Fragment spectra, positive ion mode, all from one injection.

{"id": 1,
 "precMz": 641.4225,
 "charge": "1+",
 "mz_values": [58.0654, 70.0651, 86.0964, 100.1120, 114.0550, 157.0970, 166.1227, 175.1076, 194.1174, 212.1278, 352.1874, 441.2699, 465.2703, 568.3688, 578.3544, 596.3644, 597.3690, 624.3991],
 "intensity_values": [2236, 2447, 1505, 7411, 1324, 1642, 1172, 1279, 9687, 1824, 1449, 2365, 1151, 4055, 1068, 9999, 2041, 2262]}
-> Fragment formulas: 596.3644 C29H50N5O8+, 568.3688 C28H50N5O7+, 441.2699 C21H37N4O6+, 194.1174 C11H16NO2+, 100.1120 C6H14N+, 70.0651 C4H8N+. Ion C31H57N6O8+, likely [M+NH4]+ of C31H53N5O8; structure open. Likely class: Peptidomimetics. Retention 5.1 min.

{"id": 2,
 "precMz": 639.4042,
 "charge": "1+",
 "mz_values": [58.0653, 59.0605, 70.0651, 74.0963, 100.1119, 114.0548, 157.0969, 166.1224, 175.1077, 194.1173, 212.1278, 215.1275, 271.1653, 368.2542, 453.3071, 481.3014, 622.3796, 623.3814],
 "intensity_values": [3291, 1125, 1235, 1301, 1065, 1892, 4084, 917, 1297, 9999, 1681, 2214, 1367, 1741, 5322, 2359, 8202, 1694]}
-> Main product ions: 622.3796 C31H52N5O8+, 453.3071 C23H41N4O5+, 194.1173 C11H16NO2+. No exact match. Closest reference: Destruxin B, CCC(C)C1NC(=O)C2CCCN2C(=O)C(CC(C)C)OC(=O)CCNC(=O)C(C)N(C)C(=O)C(C(C)C)N(C)C1=O ([M+NH4]+ 611.4127), shifted by +27.9949 (+CO). So [M+NH4]+ of C31H51N5O8. The formula is firmer than the structure. Retention 5.3 min.

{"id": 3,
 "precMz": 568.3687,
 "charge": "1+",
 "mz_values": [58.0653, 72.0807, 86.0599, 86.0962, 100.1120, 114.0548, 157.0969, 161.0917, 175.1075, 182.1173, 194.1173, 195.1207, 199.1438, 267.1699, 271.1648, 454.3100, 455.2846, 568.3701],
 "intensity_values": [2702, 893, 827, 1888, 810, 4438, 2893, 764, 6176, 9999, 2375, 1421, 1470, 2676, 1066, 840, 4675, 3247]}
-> Fragments: 455.2846 C22H39N4O6+, 182.1173 C10H16NO2+, 175.1075 C7H15N2O3+, 114.0548 C5H8NO2+. Ion C28H50N5O7+, likely [M+H]+ of C28H49N5O7; structure open. Retention 5.4 min.

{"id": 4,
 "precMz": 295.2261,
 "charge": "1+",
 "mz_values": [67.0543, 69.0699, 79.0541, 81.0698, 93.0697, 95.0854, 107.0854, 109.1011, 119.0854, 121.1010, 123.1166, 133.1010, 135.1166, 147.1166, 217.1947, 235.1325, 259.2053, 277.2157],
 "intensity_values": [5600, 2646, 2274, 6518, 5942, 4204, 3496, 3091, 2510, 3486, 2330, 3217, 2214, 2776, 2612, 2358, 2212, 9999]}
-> Fragments: 277.2157 C18H29O2+, 93.0697 C7H9+, 81.0698 C6H9+, 67.0543 C5H7+. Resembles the [M+H-H2O]+ spectrum of FA 18:3 (m/z 261.2213); the precursor differs by +H2O2. Ion formula C18H31O3+. Reads as two hydroxyls across a double bond. The scaffold is a hypothesis. Retention 5.4 min.

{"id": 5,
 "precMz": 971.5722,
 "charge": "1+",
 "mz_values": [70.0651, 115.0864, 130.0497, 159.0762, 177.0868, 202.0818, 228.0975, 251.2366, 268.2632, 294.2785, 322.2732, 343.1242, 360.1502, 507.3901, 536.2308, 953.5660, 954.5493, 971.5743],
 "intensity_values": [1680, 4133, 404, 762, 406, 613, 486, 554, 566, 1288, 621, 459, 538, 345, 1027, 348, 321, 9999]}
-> Peaks explained: 294.2785 C19H36NO+, 115.0864 C5H11N2O+, 70.0651 C4H8N+. Ion C44H79N10O14+, likely [M+H]+ of C44H78N10O14; structure open. Retention 5.4 min.

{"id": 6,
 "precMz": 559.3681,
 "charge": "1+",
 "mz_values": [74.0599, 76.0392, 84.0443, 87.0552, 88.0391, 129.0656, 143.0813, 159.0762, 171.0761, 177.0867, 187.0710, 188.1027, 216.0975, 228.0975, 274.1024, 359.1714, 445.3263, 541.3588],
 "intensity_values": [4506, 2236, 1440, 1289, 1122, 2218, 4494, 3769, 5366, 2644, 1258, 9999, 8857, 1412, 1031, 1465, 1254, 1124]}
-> Assigned ions: 216.0975 C8H14N3O4+, 188.1027 C7H14N3O3+, 171.0761 C7H11N2O3+, 74.0599 C3H8NO+. Ion C27H51N4O8+, likely [M+H]+ of C27H50N4O8; structure open. Retention 6.0 min.

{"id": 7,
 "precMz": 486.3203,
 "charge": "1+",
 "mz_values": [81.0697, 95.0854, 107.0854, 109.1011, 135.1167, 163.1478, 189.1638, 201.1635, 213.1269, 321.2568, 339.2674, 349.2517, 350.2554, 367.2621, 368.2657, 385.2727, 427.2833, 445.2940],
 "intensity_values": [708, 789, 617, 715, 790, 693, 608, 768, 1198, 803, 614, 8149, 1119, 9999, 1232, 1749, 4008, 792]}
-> Fragment formulas: 367.2621 C25H35O2+, 349.2517 C25H33O+. Tentative composition C29H44NO5+. Retention 6.3 min.

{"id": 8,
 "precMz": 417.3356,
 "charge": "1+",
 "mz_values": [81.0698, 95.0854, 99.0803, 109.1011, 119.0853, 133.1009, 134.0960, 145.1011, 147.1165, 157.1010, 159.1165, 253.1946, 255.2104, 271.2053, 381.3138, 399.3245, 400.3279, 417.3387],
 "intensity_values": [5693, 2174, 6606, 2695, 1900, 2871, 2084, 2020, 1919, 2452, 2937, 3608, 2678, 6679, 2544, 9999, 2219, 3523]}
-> Fragments: 399.3245 C27H43O2+, 271.2053 C19H27O+, 99.0803 C6H11O+. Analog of zymosterone (CC(C)=CCCC(C)C1CCC2C3=C(CCC21C)C1(C)CCC(=O)CC1CC3); mass difference +34.0055, +H2O2. Ion C27H45O3+, neutral C27H44O3. The scaffold is a hypothesis. Retention 6.4 min.

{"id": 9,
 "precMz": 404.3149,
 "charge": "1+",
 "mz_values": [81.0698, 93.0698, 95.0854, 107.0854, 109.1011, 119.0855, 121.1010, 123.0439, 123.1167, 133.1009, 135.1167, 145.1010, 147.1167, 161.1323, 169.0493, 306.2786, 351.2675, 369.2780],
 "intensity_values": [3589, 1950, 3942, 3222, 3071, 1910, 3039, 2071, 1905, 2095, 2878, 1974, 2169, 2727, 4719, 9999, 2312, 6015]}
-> Peaks explained: 369.2780 C25H37O2+, 306.2786 C20H36NO+, 95.0854 C7H11+. The ion is C25H42NO3+. Retention 7.3 min.

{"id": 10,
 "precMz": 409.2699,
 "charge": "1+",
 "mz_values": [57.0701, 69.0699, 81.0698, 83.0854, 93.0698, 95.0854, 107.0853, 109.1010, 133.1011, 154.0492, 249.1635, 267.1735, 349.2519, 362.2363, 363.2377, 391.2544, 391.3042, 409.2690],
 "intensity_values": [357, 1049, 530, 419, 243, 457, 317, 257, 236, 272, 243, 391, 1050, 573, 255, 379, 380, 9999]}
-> The ion is C25H38NaO3+. This ion alone may not settle the call. Retention 7.3 min.

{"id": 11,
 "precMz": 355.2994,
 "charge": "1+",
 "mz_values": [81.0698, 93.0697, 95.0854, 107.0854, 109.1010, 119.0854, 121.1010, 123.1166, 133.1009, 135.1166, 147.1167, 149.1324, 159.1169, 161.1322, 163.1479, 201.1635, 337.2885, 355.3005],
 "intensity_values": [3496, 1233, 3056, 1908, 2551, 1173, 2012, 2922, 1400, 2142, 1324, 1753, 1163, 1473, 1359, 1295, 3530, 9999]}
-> Fragments: 337.2885 C25H37+, 123.1166 C9H15+, 95.0854 C7H11+, 81.0698 C6H9+. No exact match. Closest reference: a known compound, CC(C=O)=CCCC(C)C1CCC(C)C12CC=C(C)C(O)C2 ([M+H-H2O]+ 287.2369), shifted by +68.0626 (+C5H8). Ion formula C25H39O+. The link is tentative. Retention 7.3 min.

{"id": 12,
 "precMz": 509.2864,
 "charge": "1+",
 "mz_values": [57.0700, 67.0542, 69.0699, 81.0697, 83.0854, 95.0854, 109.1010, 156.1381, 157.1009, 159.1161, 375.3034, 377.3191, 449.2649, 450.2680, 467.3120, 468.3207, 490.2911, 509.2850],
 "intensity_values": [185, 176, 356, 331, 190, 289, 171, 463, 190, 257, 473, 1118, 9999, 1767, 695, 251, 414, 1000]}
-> Ion C29H42NaO6+, likely [M+Na]+ of C29H42O6; structure open. Retention 7.4 min.

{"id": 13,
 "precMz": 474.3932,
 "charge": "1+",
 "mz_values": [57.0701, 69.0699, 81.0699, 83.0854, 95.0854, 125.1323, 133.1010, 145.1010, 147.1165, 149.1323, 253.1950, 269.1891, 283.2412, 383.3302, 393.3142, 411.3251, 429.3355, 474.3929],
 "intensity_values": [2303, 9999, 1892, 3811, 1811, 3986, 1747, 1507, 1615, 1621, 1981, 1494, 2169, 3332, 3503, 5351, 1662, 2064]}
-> Fragments: 411.3251 C28H43O2+, 393.3142 C28H41O+, 383.3302 C27H43O+, 125.1323 C9H17+, 83.0854 C6H11+, 69.0699 C5H9+. Ion C30H52NO3+, likely [M+NH4]+ of C30H48O3; structure open. Retention 8.1 min.

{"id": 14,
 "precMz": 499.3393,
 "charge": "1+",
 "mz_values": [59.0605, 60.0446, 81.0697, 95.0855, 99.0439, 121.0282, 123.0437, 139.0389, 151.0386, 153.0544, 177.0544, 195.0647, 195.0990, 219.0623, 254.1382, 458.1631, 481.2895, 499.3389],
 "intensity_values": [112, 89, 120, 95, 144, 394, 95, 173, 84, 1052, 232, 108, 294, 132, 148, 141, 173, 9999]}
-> Ion C29H48NaO5+, likely [M+Na]+ of C29H48O5; structure open. This ion alone may not settle the call. Retention 8.4 min.

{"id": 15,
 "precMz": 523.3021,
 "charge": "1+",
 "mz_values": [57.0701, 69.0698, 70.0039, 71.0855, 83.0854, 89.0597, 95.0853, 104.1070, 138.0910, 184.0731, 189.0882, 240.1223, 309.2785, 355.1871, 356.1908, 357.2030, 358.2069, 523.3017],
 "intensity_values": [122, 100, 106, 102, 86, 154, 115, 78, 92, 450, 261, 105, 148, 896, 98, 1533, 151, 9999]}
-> Fragment formulas: 357.2030 C20H30NaO4+, 355.1871 C20H28NaO4+, 189.0882 C10H14NaO2+. Ion C30H44NaO6+, likely [M+Na]+ of C30H44O6; structure open. Retention 8.8 min.

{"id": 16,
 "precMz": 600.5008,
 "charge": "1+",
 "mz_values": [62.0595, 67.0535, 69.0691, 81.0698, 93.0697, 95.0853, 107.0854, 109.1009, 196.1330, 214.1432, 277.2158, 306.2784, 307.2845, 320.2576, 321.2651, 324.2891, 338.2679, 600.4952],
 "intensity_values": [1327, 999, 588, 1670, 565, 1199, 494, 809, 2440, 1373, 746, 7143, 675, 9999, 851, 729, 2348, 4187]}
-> Peaks explained: 320.2576 C20H34NO2+, 306.2784 C20H36NO+, 196.1330 C11H18NO2+. Formula only (level 4): ion C35H70NO4S+; adduct uncertain. Retention 9.9 min.

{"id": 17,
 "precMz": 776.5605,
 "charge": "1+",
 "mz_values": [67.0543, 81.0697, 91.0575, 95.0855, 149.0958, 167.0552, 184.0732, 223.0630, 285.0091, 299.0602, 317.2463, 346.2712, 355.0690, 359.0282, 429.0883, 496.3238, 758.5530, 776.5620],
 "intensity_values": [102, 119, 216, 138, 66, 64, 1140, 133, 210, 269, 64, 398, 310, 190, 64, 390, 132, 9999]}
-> Fragments: 184.0732 C5H15NO4P+, 95.0855 C7H11+, 81.0697 C6H9+. Formula only (level 4): ion C45H79NO7P+; adduct uncertain. Retention 10.0 min.

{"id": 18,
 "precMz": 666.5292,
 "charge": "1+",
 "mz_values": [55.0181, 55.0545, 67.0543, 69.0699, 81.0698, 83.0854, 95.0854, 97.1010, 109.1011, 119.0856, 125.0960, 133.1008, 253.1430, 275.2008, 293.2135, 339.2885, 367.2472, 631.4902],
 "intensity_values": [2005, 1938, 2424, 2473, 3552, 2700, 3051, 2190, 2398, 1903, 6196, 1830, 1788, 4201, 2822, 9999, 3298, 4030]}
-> Peaks explained: 631.4902 C39H67O6+, 339.2885 C21H39O3+, 275.2008 C18H27O2+, 125.0960 C8H13O+. The ion is C39H72NO7+. Retention 10.0 min.

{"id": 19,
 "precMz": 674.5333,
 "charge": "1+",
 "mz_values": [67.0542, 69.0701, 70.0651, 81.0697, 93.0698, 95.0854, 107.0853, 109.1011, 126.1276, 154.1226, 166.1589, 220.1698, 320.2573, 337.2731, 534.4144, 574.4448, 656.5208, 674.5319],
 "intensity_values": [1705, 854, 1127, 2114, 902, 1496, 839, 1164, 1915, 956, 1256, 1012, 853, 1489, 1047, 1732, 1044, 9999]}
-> Assigned ions: 574.4448 C35H60NO5+, 337.2731 C21H37O3+, 126.1276 C8H16N+, 95.0854 C7H11+, 81.0697 C6H9+, 67.0542 C5H7+. C41H72NO6+ fits the precursor and fragments; [M+H]+ of C41H71NO6. Structure not assigned. Retention 11.0 min.

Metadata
Organism: Alternaria
Acquired on: Q Exactive
This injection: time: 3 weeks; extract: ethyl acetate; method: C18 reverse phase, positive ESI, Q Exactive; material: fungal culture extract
Data set: Chemical and Genetic Fungal Diversity
Keywords: LCMS, ALTERNARIA
